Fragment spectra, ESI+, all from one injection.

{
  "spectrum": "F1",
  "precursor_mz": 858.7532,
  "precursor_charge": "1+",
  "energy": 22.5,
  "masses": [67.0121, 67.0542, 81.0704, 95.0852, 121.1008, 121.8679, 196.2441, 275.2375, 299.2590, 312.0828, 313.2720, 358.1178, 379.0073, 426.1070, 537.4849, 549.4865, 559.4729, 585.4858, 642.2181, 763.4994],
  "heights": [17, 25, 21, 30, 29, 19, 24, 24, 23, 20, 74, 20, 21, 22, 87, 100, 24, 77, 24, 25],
  "ion": ["", "C5H7+", "C6H9+", "C7H11+", "C9H13+", "", "", "C19H31O+", "C18H35O3+", "", "C19H37O3+", "", "", "", "C34H65O4+", "C35H65O4+", "C36H63O4+", "C38H65O4+", "", ""]
}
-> C54H100NO6+; most likely C54H96O6 as [M+NH4]+. No structure assigned. Likely class: Glycerolipids. (p = 1.00). Retention 14.0 min.

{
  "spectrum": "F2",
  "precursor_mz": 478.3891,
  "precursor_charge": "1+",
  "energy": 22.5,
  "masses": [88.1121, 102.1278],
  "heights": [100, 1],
  "ion": ["C5H14N+", ""]
}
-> The ion is C29H52NO4+. (p = 0.97). Retention 14.0 min.

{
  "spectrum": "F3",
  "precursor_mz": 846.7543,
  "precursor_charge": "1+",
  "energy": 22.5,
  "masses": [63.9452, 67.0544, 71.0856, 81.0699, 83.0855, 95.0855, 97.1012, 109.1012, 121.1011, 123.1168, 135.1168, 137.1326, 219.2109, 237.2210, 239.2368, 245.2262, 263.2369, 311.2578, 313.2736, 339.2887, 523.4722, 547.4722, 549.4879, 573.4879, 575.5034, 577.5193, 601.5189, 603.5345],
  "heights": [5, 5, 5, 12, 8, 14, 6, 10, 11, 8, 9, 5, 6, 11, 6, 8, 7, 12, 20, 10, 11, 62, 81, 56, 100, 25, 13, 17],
  "ion": ["", "C5H7+", "C5H11+", "C6H9+", "C6H11+", "C7H11+", "C7H13+", "C8H13+", "C9H13+", "C9H15+", "C10H15+", "C10H17+", "C16H27+", "C16H29O+", "C16H31O+", "C18H29+", "C18H31O+", "C19H35O3+", "C19H37O3+", "C21H39O3+", "C33H63O4+", "C35H63O4+", "C35H65O4+", "C37H65O4+", "C37H67O4+", "C37H69O4+", "C39H69O4+", "C39H71O4+"]
}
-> Level 3: TG 50:3 | C53H96O6 | [M+NH4]+. Retention 14.0 min.

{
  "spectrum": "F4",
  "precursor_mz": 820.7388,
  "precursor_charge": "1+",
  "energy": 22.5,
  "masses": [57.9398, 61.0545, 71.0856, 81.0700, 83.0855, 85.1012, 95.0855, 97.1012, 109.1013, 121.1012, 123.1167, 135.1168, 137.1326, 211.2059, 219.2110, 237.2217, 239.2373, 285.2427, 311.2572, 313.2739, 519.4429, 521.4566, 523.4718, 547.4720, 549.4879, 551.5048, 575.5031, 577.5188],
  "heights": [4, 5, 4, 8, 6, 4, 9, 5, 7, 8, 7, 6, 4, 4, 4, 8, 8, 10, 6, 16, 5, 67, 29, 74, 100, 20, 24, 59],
  "ion": ["", "", "C5H11+", "C6H9+", "C6H11+", "C6H13+", "C7H11+", "C7H13+", "C8H13+", "C9H13+", "C9H15+", "C10H15+", "", "", "C16H27+", "C16H29O+", "C16H31O+", "C17H33O3+", "C19H35O3+", "C19H37O3+", "C33H59O4+", "C33H61O4+", "C33H63O4+", "C35H63O4+", "C35H65O4+", "C35H67O4+", "C37H67O4+", "C37H69O4+"]
}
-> Lipid: TG 48:2 (C51H94O6, [M+NH4]+). Only the total of carbons and double bonds is known. Retention 14.0 min.

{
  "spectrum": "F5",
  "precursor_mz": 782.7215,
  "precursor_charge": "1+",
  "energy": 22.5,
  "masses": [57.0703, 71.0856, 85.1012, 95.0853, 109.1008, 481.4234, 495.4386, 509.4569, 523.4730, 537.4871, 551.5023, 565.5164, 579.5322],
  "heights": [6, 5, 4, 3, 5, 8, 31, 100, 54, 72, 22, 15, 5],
  "ion": ["C4H9+", "C5H11+", "C6H13+", "", "C8H13+", "C30H57O4+", "C31H59O4+", "C32H61O4+", "C33H63O4+", "C34H65O4+", "C35H67O4+", "C36H69O4+", "C37H71O4+"]
}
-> triacylglycerol; TG 45:0; C48H92O6; [M+NH4]+. Sum composition; the individual chains are not resolved. Retention 14.1 min.

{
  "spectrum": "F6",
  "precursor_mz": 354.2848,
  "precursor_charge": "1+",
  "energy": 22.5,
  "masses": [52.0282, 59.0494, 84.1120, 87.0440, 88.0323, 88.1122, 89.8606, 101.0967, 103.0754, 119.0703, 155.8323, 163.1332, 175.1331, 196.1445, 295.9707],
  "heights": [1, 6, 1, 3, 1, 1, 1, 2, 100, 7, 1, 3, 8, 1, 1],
  "ion": ["", "C3H7O+", "", "", "", "", "", "", "C5H11O2+", "C5H11O3+", "", "", "C9H19O3+", "", ""]
}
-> C17H40NO6+; most likely C17H36O6 as [M+NH4]+. No structure assigned. Likely class: Organooxygen compounds. (p = 0.92). Retention 14.1 min.
Ranked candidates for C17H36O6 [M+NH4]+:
- CCCCOCCOCCOCOCCOCCOCCCC 24%
- not listed 76%

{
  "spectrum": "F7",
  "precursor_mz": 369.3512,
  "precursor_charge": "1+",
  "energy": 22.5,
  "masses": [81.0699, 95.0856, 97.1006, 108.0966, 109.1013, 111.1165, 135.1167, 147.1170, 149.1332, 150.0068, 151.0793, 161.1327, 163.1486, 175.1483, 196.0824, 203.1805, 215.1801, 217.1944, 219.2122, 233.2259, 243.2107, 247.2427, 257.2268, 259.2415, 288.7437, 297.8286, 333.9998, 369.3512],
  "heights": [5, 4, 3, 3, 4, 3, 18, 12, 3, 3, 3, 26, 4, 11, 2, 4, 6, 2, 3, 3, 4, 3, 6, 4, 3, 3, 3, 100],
  "ion": ["C6H9+", "C7H11+", "C7H13+", "", "C8H13+", "C8H15+", "C10H15+", "C11H15+", "C11H17+", "", "", "C12H17+", "C12H19+", "C13H19+", "", "C15H23+", "C16H23+", "C16H25+", "", "C17H29+", "C18H27+", "C18H31+", "C19H29+", "C19H31+", "", "", "", "C27H45+ precursor"]
}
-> The ion is C27H45+. Likely class: Steroids and steroid derivatives. (p = 1.00). Retention 14.1 min.

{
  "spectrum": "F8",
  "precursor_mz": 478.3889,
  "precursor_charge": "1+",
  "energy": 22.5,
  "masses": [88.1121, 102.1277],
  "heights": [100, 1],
  "ion": ["C5H14N+", ""]
}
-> The ion is C29H52NO4+. (p = 0.97). Retention 14.1 min.

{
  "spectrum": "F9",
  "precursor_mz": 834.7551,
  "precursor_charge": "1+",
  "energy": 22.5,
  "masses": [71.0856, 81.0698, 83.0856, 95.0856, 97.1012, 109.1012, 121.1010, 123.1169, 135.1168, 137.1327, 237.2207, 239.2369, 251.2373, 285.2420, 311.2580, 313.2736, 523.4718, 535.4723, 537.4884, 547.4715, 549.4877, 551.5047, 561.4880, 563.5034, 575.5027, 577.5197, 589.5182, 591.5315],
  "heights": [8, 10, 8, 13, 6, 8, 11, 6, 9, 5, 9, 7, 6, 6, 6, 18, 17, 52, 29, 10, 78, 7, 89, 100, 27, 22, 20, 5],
  "ion": ["C5H11+", "C6H9+", "C6H11+", "C7H11+", "C7H13+", "C8H13+", "C9H13+", "C9H15+", "C10H15+", "C10H17+", "C16H29O+", "C16H31O+", "C17H31O+", "C17H33O3+", "C19H35O3+", "C19H37O3+", "C33H63O4+", "C34H63O4+", "C34H65O4+", "C35H63O4+", "C35H65O4+", "C35H67O4+", "C36H65O4+", "C36H67O4+", "C37H67O4+", "C37H69O4+", "C38H69O4+", "C38H71O4+"]
}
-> triacylglycerol; TG 49:2; C52H96O6; [M+NH4]+. Sum composition; the individual chains are not resolved. Retention 14.1 min.

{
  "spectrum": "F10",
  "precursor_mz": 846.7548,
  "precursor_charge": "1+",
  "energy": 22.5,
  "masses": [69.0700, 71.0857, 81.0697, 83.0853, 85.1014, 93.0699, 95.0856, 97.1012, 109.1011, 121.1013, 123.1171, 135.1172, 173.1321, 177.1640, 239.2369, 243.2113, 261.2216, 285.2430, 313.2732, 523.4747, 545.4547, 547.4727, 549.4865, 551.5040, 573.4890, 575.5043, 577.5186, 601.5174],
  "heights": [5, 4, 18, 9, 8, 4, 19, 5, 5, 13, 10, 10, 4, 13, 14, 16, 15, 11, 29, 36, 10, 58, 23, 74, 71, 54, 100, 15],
  "ion": ["C5H9+", "C5H11+", "C6H9+", "C6H11+", "C6H13+", "C7H9+", "C7H11+", "C7H13+", "C8H13+", "C9H13+", "C9H15+", "C10H15+", "C13H17+", "C13H21+", "C16H31O+", "C18H27+", "C18H29O+", "C17H33O3+", "C19H37O3+", "C33H63O4+", "C35H61O4+", "C35H63O4+", "C35H65O4+", "C35H67O4+", "C37H65O4+", "C37H67O4+", "C37H69O4+", "C39H69O4+"]
}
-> Level 3: TG 50:3 | C53H96O6 | [M+NH4]+. Retention 14.1 min.

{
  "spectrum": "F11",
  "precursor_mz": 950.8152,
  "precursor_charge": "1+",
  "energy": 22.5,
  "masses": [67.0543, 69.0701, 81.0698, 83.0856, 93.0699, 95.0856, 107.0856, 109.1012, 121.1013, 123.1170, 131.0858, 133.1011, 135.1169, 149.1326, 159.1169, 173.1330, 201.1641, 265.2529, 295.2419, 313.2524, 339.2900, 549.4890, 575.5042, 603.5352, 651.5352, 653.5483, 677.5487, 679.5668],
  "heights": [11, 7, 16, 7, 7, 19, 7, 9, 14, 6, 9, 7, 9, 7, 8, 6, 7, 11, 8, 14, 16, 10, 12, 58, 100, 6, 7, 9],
  "ion": ["C5H7+", "C5H9+", "C6H9+", "C6H11+", "C7H9+", "C7H11+", "C8H11+", "C8H13+", "C9H13+", "C9H15+", "C10H11+", "C10H13+", "C10H15+", "C11H17+", "C12H15+", "C13H17+", "C15H21+", "C18H33O+", "C22H31+", "C22H33O+", "C21H39O3+", "C35H65O4+", "C37H67O4+", "C39H71O4+", "C43H71O4+", "C43H73O4+", "C45H73O4+", "C45H75O4+"]
}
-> Level 3: TG 58:7 | C61H104O6 | [M+NH4]+. Retention 14.1 min.

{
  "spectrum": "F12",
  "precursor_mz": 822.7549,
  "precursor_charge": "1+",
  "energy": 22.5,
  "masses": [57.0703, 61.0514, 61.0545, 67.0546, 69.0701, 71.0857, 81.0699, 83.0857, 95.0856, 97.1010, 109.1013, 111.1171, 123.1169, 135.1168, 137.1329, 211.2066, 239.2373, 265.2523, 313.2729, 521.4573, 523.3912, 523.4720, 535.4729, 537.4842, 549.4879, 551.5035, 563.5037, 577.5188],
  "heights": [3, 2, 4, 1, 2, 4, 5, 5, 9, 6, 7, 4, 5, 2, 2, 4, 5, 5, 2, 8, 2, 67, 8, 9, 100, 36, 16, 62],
  "ion": ["", "", "", "", "", "", "C6H9+", "C6H11+", "C7H11+", "C7H13+", "C8H13+", "C8H15+", "C9H15+", "", "", "", "C16H31O+", "C18H33O+", "", "C33H61O4+", "", "C33H63O4+", "C34H63O4+", "", "C35H65O4+", "C35H67O4+", "C36H67O4+", "C37H69O4+"]
}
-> [M+NH4]+ of TG 48:1, C51H96O6 (rule-based lipid annotation). Only the total of carbons and double bonds is known. Retention 14.2 min.

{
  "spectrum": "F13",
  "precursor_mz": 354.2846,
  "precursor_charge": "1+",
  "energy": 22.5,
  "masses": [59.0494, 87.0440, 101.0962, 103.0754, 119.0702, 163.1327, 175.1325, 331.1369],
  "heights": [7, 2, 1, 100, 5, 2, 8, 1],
  "ion": ["C3H7O+", "", "", "C5H11O2+", "C5H11O3+", "", "C9H19O3+", ""]
}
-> C17H40NO6+; most likely C17H36O6 as [M+NH4]+. No structure assigned. Likely class: Organooxygen compounds. (p = 0.93). Retention 14.2 min.
Ranked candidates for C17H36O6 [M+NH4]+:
- CCCCOCCOCCOCOCCOCCOCCCC 24%
- not listed 76%

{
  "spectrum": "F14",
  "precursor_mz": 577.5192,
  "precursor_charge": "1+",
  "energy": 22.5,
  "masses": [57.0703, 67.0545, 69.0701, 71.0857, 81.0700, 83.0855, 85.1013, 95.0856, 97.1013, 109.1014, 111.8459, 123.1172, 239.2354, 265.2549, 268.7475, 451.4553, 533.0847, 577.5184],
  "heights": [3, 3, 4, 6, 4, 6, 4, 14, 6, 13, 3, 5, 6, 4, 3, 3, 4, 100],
  "ion": ["C4H9+", "C5H7+", "C5H9+", "C5H11+", "C6H9+", "C6H11+", "C6H13+", "C7H11+", "C7H13+", "C8H13+", "", "C9H15+", "C16H31O+", "", "", "", "", "C37H69O4+ precursor"]
}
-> The ion is C37H69O4+. Likely class: Glycerolipids. (p = 1.00) Co-elutes with F9, which gives this ion as a fragment: possibly formed in the source. Retention 14.2 min.

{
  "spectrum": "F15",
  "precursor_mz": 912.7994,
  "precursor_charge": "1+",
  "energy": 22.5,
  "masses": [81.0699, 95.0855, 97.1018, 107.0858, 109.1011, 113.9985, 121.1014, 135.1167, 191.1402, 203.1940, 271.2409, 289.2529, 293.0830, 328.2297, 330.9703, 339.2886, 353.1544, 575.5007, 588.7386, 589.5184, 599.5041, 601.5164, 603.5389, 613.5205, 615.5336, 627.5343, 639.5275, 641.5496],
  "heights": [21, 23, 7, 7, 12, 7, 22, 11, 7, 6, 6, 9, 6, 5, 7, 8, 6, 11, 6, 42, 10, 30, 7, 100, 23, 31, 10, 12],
  "ion": ["C6H9+", "C7H11+", "C7H13+", "C8H11+", "C8H13+", "", "C9H13+", "C10H15+", "", "", "C20H31+", "C20H33O+", "", "", "", "C21H39O3+", "", "C37H67O4+", "", "C38H69O4+", "C39H67O4+", "C39H69O4+", "", "C40H69O4+", "C40H71O4+", "C41H71O4+", "", "C42H73O4+"]
}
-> Best ion formula, uncertain: C58H106NO6+. Retention 14.2 min.

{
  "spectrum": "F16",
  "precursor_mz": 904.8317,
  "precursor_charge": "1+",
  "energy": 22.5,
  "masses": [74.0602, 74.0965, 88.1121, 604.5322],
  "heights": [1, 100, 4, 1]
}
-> The ion is C57H110NO6+. Likely class: Glycerolipids. (p = 0.90). Retention 14.2 min.

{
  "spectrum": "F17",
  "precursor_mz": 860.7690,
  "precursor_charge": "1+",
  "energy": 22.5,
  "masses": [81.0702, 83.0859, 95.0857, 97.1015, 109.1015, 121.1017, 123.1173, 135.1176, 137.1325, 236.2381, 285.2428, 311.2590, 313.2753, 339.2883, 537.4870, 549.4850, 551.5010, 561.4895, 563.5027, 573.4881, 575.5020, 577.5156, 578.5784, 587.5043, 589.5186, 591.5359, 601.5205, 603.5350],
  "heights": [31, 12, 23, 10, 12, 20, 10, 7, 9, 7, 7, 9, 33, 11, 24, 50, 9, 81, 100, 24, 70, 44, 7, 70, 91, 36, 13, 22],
  "ion": ["C6H9+", "C6H11+", "C7H11+", "C7H13+", "C8H13+", "C9H13+", "C9H15+", "C10H15+", "C10H17+", "C16H30N+", "C17H33O3+", "C19H35O3+", "C19H37O3+", "C21H39O3+", "C34H65O4+", "C35H65O4+", "C35H67O4+", "C36H65O4+", "C36H67O4+", "C37H65O4+", "C37H67O4+", "C37H69O4+", "", "C38H67O4+", "C38H69O4+", "C38H71O4+", "C39H69O4+", "C39H71O4+"]
}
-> Lipid: TG 51:3 (C54H98O6, [M+NH4]+). Retention 14.2 min.

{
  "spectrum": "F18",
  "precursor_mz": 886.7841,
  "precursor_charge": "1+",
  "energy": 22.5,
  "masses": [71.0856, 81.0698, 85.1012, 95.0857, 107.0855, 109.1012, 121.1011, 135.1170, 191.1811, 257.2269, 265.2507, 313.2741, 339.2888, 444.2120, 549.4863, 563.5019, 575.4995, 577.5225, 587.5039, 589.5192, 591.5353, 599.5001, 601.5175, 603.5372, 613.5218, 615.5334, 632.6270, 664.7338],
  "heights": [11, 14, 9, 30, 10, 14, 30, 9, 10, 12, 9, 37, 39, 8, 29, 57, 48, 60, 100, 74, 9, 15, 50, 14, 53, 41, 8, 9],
  "ion": ["C5H11+", "C6H9+", "C6H13+", "C7H11+", "C8H11+", "C8H13+", "C9H13+", "C10H15+", "", "C19H29+", "", "C19H37O3+", "C21H39O3+", "", "C35H65O4+", "C36H67O4+", "", "", "C38H67O4+", "C38H69O4+", "C38H71O4+", "C39H67O4+", "C39H69O4+", "C39H71O4+", "C40H69O4+", "C40H71O4+", "", "C45H94NO+"]
}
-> triacylglycerol; TG 53:4; C56H100O6; [M+NH4]+. Retention 14.2 min.

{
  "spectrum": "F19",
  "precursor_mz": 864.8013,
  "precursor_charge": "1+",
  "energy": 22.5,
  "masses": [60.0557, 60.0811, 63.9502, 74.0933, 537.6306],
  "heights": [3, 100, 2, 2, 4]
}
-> The ion is C54H106NO6+. (p = 0.93). Retention 14.3 min.

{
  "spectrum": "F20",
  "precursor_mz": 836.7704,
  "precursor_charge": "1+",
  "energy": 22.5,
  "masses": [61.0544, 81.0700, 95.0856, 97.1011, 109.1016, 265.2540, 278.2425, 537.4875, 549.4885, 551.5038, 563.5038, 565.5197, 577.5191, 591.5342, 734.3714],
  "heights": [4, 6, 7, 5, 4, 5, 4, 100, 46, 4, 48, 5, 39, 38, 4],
  "ion": ["", "C6H9+", "C7H11+", "C7H13+", "", "C18H33O+", "", "C34H65O4+", "C35H65O4+", "C35H67O4+", "C36H67O4+", "C36H69O4+", "C37H69O4+", "C38H71O4+", ""]
}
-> Lipid: TG 49:1 (C52H98O6, [M+NH4]+). Retention 14.3 min.

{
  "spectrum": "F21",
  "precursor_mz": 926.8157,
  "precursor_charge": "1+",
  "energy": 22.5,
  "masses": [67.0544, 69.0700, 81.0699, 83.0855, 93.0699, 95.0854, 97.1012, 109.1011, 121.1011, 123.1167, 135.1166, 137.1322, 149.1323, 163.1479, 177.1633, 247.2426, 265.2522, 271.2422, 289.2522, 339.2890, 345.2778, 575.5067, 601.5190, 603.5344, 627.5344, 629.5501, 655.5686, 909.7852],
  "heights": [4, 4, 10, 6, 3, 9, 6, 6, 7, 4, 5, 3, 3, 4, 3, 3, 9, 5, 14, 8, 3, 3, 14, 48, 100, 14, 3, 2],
  "ion": ["C5H7+", "C5H9+", "C6H9+", "C6H11+", "", "C7H11+", "C7H13+", "C8H13+", "C9H13+", "", "C10H15+", "", "", "", "", "", "C18H33O+", "C20H31+", "C20H33O+", "C21H39O3+", "", "", "C39H69O4+", "C39H71O4+", "C41H71O4+", "C41H73O4+", "", ""]
}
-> Lipid: TG 56:5 (C59H104O6, [M+NH4]+). Sum composition; the individual chains are not resolved. Retention 14.3 min.

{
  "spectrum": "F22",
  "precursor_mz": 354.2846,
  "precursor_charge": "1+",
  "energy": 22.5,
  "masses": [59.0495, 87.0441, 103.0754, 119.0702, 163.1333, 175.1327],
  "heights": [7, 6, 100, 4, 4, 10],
  "ion": ["C3H7O+", "C4H7O2+", "C5H11O2+", "C5H11O3+", "C8H19O3+", "C9H19O3+"]
}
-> C17H40NO6+; most likely C17H36O6 as [M+NH4]+. No structure assigned. Likely class: Organooxygen compounds. (p = 0.94). Retention 14.3 min.
Ranked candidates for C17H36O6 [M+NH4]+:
- CCCCOCCOCCOCOCCOCCOCCCC 24%
- not listed 76%

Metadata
Sample origin: Homo sapiens
Mass spectrometer: Thermo Q Exactive Orbitrap
Run details: material: HepG2 cells; strain: HepG2; treatment: desaturase inhibitor; method: Reversed phase; Acquity CSH C18 (100 x 2.1mm, 1.7um); time: 24 h
Data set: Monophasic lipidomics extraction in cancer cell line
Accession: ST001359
